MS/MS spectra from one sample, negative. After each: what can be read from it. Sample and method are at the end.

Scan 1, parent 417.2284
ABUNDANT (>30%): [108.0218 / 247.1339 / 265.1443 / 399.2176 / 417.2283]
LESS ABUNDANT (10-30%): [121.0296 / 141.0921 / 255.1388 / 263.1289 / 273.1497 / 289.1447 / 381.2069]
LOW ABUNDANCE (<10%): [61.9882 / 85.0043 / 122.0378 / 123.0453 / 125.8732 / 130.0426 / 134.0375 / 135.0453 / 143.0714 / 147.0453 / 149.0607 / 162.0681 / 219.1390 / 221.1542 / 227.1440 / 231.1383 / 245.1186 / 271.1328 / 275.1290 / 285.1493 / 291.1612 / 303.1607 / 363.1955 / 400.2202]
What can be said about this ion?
Ion C24H33O6-, likely [M-H]- of C24H34O6; structure open. CE 27.5.
Peak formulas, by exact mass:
- m/z 108.0218 C6H4O2-•
- m/z 121.0296 C7H5O2-
- m/z 123.0453 C7H7O2-
- m/z 135.0453 C8H7O2-
- m/z 141.0921 C8H13O2-
- m/z 143.0714 C7H11O3-
- m/z 149.0607 C9H9O2-
- m/z 219.1390 C14H19O2-
- m/z 221.1542 C14H21O2-
- m/z 227.1440 C16H19O-
- m/z 245.1186 C15H17O3-
- m/z 247.1339 C15H19O3-
- m/z 255.1388 C17H19O2-
- m/z 263.1289 C15H19O4-
- m/z 265.1443 C15H21O4-
- m/z 273.1497 C17H21O3-
- m/z 275.1290 C16H19O4-
- m/z 285.1493 C18H21O3-
- m/z 289.1447 C17H21O4-
- m/z 291.1612 C17H23O4-
- m/z 303.1607 C18H23O4-
- m/z 381.2069 C24H29O4-
- m/z 399.2176 C24H31O5-
- m/z 417.2283 precursor

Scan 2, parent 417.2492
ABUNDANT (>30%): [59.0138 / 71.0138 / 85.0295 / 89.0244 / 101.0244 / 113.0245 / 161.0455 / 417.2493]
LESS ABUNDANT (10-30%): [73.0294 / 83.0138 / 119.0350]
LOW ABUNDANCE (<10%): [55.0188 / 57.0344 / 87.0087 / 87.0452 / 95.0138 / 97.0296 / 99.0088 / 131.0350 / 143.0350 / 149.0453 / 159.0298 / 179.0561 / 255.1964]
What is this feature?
Ion formula C21H37O8-; adduct and structure open. Class: Prenol lipids. CE 27.5.
Peak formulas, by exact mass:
- m/z 55.0188 C3H3O-
- m/z 57.0344 C3H5O-
- m/z 59.0138 C2H3O2-
- m/z 71.0138 C3H3O2-
- m/z 73.0294 C3H5O2-
- m/z 83.0138 C4H3O2-
- m/z 85.0295 C4H5O2-
- m/z 87.0087 C3H3O3-
- m/z 89.0244 C3H5O3-
- m/z 95.0138 C5H3O2-
- m/z 99.0088 C4H3O3-
- m/z 101.0244 C4H5O3-
- m/z 113.0245 C5H5O3-
- m/z 119.0350 C4H7O4-
- m/z 143.0350 C6H7O4-
- m/z 159.0298 C6H7O5-
- m/z 161.0455 C6H9O5-
- m/z 179.0561 C6H11O6-
- m/z 417.2493 precursor

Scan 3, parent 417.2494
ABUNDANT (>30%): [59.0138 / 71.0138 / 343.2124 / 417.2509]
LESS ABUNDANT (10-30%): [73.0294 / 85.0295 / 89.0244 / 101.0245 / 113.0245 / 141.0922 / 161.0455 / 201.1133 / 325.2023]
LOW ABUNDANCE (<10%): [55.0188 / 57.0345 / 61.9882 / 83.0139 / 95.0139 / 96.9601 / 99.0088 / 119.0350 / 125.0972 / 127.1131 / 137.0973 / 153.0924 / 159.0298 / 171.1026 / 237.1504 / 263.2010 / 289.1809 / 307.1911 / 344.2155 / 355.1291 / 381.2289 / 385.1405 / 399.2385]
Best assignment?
Ion formula C21H37O8-; adduct and structure open. Class: Prenol lipids. CE 27.5.
Peak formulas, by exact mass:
- m/z 55.0188 C3H3O-
- m/z 57.0345 C3H5O-
- m/z 59.0138 C2H3O2-
- m/z 71.0138 C3H3O2-
- m/z 73.0294 C3H5O2-
- m/z 83.0139 C4H3O2-
- m/z 85.0295 C4H5O2-
- m/z 89.0244 C3H5O3-
- m/z 95.0139 C5H3O2-
- m/z 99.0088 C4H3O3-
- m/z 101.0245 C4H5O3-
- m/z 113.0245 C5H5O3-
- m/z 119.0350 C4H7O4-
- m/z 125.0972 C8H13O-
- m/z 127.1131 C8H15O-
- m/z 137.0973 C9H13O-
- m/z 141.0922 C8H13O2-
- m/z 153.0924 C9H13O2-
- m/z 159.0298 C6H7O5-
- m/z 161.0455 C6H9O5-
- m/z 171.1026 C9H15O3-
- m/z 201.1133 C10H17O4-
- m/z 237.1504 C14H21O3-
- m/z 263.2010 C17H27O2-
- m/z 289.1809 C18H25O3-
- m/z 307.1911 C18H27O4-
- m/z 325.2023 C18H29O5-
- m/z 343.2124 C18H31O6-
- m/z 381.2289 C21H33O6-
- m/z 399.2385 C21H35O7-
- m/z 417.2509 precursor

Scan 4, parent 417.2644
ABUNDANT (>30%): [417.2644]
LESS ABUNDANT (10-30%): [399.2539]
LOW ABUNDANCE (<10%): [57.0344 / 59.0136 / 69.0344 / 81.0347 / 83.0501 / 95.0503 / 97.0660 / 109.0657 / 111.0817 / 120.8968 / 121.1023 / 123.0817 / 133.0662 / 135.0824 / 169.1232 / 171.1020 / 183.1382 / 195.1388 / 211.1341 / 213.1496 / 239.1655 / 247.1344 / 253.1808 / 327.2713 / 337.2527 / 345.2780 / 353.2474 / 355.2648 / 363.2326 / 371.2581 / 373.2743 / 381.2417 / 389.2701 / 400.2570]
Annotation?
Ion formula C25H37O5-; adduct and structure open. CE 27.5.
Peak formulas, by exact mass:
- m/z 57.0344 C3H5O-
- m/z 59.0136 C2H3O2-
- m/z 69.0344 C4H5O-
- m/z 81.0347 C5H5O-
- m/z 83.0501 C5H7O-
- m/z 95.0503 C6H7O-
- m/z 97.0660 C6H9O-
- m/z 109.0657 C7H9O-
- m/z 111.0817 C7H11O-
- m/z 121.1023 C9H13-
- m/z 123.0817 C8H11O-
- m/z 133.0662 C9H9O-
- m/z 135.0824 C9H11O-
- m/z 169.1232 C10H17O2-
- m/z 171.1020 C9H15O3-
- m/z 195.1388 C12H19O2-
- m/z 211.1341 C12H19O3-
- m/z 213.1496 C12H21O3-
- m/z 239.1655 C14H23O3-
- m/z 247.1344 C15H19O3-
- m/z 253.1808 C15H25O3-
- m/z 355.2648 C24H35O2-
- m/z 363.2326 C25H31O2-
- m/z 373.2743 C24H37O3-
- m/z 389.2701 C24H37O4-
- m/z 399.2539 C25H35O4-
- m/z 417.2644 precursor

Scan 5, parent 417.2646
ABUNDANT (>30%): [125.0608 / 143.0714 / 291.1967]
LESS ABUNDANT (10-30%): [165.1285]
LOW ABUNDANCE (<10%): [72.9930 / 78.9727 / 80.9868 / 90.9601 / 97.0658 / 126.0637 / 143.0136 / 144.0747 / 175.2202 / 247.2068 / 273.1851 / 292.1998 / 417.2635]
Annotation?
Precursor ion composition C25H37O5-; no structure assigned. CE 27.5.
Peak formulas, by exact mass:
- m/z 72.9930 C2HO3-
- m/z 125.0608 C7H9O2-
- m/z 143.0714 C7H11O3-
- m/z 165.1285 C11H17O-
- m/z 247.2068 C17H27O-
- m/z 291.1967 C18H27O3-
- m/z 417.2635 precursor

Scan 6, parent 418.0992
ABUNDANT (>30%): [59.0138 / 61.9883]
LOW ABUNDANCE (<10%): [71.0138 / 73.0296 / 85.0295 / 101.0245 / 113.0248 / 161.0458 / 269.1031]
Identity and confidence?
Level 4: C16H20NO12-. CE 27.5.
Peak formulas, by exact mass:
- m/z 59.0138 C2H3O2-
- m/z 71.0138 C3H3O2-
- m/z 101.0245 C4H5O3-

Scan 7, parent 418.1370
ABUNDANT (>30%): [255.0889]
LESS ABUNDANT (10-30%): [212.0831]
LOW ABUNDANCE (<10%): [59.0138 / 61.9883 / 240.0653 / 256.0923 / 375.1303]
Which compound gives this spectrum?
No confident match or formula. CE 27.5.

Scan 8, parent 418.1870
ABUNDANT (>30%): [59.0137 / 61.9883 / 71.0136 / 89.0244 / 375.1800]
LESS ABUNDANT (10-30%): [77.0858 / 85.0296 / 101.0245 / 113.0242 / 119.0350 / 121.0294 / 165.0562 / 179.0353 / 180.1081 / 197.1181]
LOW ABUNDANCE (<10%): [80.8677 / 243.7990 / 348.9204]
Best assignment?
Tentative composition C22H28NO7-. CE 27.5.
Peak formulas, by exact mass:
- m/z 59.0137 C2H3O2-
- m/z 71.0136 C3H3O2-
- m/z 85.0296 C4H5O2-
- m/z 89.0244 C3H5O3-
- m/z 101.0245 C4H5O3-
- m/z 113.0242 C5H5O3-
- m/z 119.0350 C4H7O4-
- m/z 121.0294 C7H5O2-
- m/z 165.0562 C9H9O3-
- m/z 179.0353 C9H7O4-
- m/z 197.1181 C11H17O3-

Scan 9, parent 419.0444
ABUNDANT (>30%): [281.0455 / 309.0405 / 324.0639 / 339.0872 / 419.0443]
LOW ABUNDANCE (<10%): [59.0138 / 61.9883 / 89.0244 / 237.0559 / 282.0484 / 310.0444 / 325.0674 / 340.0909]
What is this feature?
Ion C19H15O9S-, likely [M-H]- of C19H16O9S; structure open. CE 27.5.
Peak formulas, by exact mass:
- m/z 59.0138 C2H3O2-
- m/z 237.0559 C15H9O3-
- m/z 281.0455 C16H9O5-
- m/z 309.0405 C17H9O6-
- m/z 324.0639 C18H12O6-•
- m/z 339.0872 C19H15O6-
- m/z 419.0443 precursor

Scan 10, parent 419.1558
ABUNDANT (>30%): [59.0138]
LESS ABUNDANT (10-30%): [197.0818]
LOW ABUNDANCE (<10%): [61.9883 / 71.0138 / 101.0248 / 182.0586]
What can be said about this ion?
Level 3: related to the [M+CH3COO]- ion of 2-[(4-hydroxy-3,5-dimethoxyphenyl)methoxy]-6-(hydroxymethyl)oxane-3,4,5-triol, COc1cc(COC2OC(CO)C(O)C(O)C2O)cc(OC)c1O, with +CH2 (+14.0157 Da). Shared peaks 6, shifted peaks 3. That gives C16H24O9 ([M+CH3COO]-). Most simply one more CH2 (methylated form or homolog), position undetermined. The formula is firmer than the structure. CE 27.5.
Peak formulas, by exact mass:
- m/z 59.0138 C2H3O2-
- m/z 71.0138 C3H3O2-
- m/z 101.0248 C4H5O3-
- m/z 197.0818 C10H13O4-

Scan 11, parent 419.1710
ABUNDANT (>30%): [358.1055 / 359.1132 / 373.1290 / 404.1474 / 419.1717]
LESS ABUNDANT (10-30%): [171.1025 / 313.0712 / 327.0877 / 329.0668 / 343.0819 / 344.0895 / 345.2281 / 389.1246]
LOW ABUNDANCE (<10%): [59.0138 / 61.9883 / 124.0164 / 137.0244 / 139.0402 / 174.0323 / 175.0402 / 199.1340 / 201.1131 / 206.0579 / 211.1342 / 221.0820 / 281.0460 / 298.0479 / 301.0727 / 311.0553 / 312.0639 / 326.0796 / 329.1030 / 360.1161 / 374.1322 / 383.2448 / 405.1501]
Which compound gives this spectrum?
Level 3: C22H28O8 | [M-H]- | Lyoniresinol or isomer | COc1cc(C2c3c(cc(OC)c(O)c3OC)CC(CO)C2CO)cc(OC)c1O. Compound class: Aryltetralin lignans. CE 27.5.
Peak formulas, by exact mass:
- m/z 137.0244 C7H5O3-
- m/z 139.0402 C7H7O3-
- m/z 175.0402 C10H7O3-
- m/z 221.0820 C12H13O4-
- m/z 301.0727 C16H13O6-
- m/z 344.0895 C18H16O7-•
- m/z 358.1055 C19H18O7-•
- m/z 359.1132 C19H19O7-
- m/z 373.1290 C20H21O7-
- m/z 389.1246 C20H21O8-
- m/z 404.1474 C21H24O8-•
- m/z 419.1717 precursor

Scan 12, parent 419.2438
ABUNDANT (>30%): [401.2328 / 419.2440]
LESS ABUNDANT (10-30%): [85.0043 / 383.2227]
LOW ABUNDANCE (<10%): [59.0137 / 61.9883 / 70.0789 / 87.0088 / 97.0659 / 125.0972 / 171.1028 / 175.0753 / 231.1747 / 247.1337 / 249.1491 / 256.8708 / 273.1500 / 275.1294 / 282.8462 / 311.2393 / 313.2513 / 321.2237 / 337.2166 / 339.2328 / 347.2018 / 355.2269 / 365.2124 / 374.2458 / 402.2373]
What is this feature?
Formula C24H36O6 ([M-H]-), rings plus double bonds: 7. No structure assigned. CE 27.5.
Peak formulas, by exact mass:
- m/z 59.0137 C2H3O2-
- m/z 97.0659 C6H9O-
- m/z 125.0972 C8H13O-
- m/z 171.1028 C9H15O3-
- m/z 247.1337 C15H19O3-
- m/z 249.1491 C15H21O3-
- m/z 273.1500 C17H21O3-
- m/z 275.1294 C16H19O4-
- m/z 321.2237 C23H29O-
- m/z 339.2328 C23H31O2-
- m/z 383.2227 C24H31O4-
- m/z 401.2328 C24H33O5-
- m/z 419.2440 precursor

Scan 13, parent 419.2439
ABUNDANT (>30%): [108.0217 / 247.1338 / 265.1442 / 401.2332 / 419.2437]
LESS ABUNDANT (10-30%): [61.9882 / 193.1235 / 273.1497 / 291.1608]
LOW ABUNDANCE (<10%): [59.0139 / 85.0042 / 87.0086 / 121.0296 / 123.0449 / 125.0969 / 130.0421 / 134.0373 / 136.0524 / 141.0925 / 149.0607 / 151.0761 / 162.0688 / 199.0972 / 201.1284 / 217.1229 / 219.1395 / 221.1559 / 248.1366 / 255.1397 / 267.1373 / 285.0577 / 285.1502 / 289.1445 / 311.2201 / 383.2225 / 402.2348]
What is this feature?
Ion formula C24H35O6-; adduct and structure open. CE 27.5.
Peak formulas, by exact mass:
- m/z 59.0139 C2H3O2-
- m/z 87.0086 C3H3O3-
- m/z 108.0217 C6H4O2-•
- m/z 121.0296 C7H5O2-
- m/z 123.0449 C7H7O2-
- m/z 125.0969 C8H13O-
- m/z 149.0607 C9H9O2-
- m/z 193.1235 C12H17O2-
- m/z 199.0972 C10H15O4-
- m/z 201.1284 C14H17O-
- m/z 217.1229 C14H17O2-
- m/z 219.1395 C14H19O2-
- m/z 221.1559 C14H21O2-
- m/z 247.1338 C15H19O3-
- m/z 255.1397 C17H19O2-
- m/z 265.1442 C15H21O4-
- m/z 273.1497 C17H21O3-
- m/z 285.1502 C18H21O3-
- m/z 289.1445 C17H21O4-
- m/z 291.1608 C17H23O4-
- m/z 383.2225 C24H31O4-
- m/z 401.2332 C24H33O5-
- m/z 419.2437 precursor

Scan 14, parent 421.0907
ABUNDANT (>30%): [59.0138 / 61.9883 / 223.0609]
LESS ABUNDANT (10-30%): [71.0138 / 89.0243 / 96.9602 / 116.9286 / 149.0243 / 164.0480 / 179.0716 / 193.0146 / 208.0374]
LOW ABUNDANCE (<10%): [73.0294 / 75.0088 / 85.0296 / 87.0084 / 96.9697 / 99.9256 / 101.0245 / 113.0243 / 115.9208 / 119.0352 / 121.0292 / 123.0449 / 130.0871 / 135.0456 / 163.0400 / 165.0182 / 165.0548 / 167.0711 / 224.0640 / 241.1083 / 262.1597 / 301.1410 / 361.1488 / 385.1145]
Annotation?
Ion formula C17H22ClO10-; adduct and structure open. CE 27.5.
Peak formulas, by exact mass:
- m/z 59.0138 C2H3O2-
- m/z 71.0138 C3H3O2-
- m/z 75.0088 C2H3O3-
- m/z 85.0296 C4H5O2-
- m/z 89.0243 C3H5O3-
- m/z 101.0245 C4H5O3-
- m/z 113.0243 C5H5O3-
- m/z 149.0243 C8H5O3-
- m/z 164.0480 C9H8O3-•
- m/z 179.0716 C10H11O3-
- m/z 193.0146 C9H5O5-
- m/z 208.0374 C10H8O5-•
- m/z 223.0609 C11H11O5-
- m/z 241.1083 C12H17O5-
- m/z 385.1145 C17H21O10-

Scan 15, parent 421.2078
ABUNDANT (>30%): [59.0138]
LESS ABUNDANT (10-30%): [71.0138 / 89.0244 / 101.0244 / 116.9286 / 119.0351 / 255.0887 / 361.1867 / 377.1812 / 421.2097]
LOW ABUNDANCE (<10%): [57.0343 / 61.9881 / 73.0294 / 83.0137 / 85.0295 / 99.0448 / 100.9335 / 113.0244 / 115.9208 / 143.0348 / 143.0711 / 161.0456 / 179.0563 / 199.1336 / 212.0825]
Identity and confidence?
Ion formula C19H33O10-; adduct and structure open. CE 27.5.
Peak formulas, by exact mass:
- m/z 59.0138 C2H3O2-
- m/z 71.0138 C3H3O2-
- m/z 85.0295 C4H5O2-
- m/z 89.0244 C3H5O3-
- m/z 101.0244 C4H5O3-
- m/z 113.0244 C5H5O3-
- m/z 119.0351 C4H7O4-
- m/z 143.0711 C7H11O3-
- m/z 161.0456 C6H9O5-
- m/z 179.0563 C6H11O6-
- m/z 199.1336 C11H19O3-
- m/z 361.1867 C17H29O8-
- m/z 377.1812 C17H29O9-
- m/z 421.2097 precursor

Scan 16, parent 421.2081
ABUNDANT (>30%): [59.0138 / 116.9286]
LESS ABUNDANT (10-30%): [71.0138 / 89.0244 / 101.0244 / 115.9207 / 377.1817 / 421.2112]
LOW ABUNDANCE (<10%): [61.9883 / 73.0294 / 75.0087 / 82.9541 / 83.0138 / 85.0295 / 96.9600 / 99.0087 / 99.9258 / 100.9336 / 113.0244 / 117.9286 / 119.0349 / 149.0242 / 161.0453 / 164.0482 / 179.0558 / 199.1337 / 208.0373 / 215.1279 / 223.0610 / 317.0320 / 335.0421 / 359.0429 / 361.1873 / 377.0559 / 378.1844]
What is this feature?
Ion C19H33O10-, likely [M-H]- of C19H34O10; structure open. CE 27.5.
Peak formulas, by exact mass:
- m/z 59.0138 C2H3O2-
- m/z 71.0138 C3H3O2-
- m/z 73.0294 C3H5O2-
- m/z 85.0295 C4H5O2-
- m/z 89.0244 C3H5O3-
- m/z 101.0244 C4H5O3-
- m/z 113.0244 C5H5O3-
- m/z 119.0349 C4H7O4-
- m/z 161.0453 C6H9O5-
- m/z 223.0610 C11H11O5-
- m/z 361.1873 C17H29O8-
- m/z 377.1817 C17H29O9-
- m/z 421.2112 precursor

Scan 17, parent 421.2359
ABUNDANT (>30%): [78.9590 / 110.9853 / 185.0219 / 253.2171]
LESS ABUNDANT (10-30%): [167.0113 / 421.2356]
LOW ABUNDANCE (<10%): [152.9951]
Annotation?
Ion C20H38O7P-, likely [M-H]- of C20H39O7P; structure open. Class: Glycerophospholipids. CE 27.5.
Ranked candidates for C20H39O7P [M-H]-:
- CCCCCCC=CCCCCCCCC(=O)OCC(O)COP(=O)(O)OC (in silico), p=0.17
- not listed, p=0.83
Peak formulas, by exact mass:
- m/z 78.9590 O3P-
- m/z 110.9853 CH4O4P-
- m/z 167.0113 C4H8O5P-
- m/z 185.0219 C4H10O6P-
- m/z 253.2171 C16H29O2-
- m/z 421.2356 precursor

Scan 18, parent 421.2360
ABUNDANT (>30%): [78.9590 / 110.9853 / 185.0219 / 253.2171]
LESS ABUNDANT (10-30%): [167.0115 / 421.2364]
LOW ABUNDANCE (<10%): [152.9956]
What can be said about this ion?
Ion C20H38O7P-, likely [M-H]- of C20H39O7P; structure open. Class: Glycerophospholipids. CE 27.5.
Ranked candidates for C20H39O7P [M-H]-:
- CCCCCCC=CCCCCCCCC(=O)OCC(O)COP(=O)(O)OC (in silico), p=0.17
- not listed, p=0.83
Peak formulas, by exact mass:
- m/z 78.9590 O3P-
- m/z 110.9853 CH4O4P-
- m/z 152.9956 C3H6O5P-
- m/z 167.0115 C4H8O5P-
- m/z 185.0219 C4H10O6P-
- m/z 253.2171 C16H29O2-
- m/z 421.2364 precursor

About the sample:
Source given for the study: Rostellularia procumbens
Instrument: Q Exactive
Study: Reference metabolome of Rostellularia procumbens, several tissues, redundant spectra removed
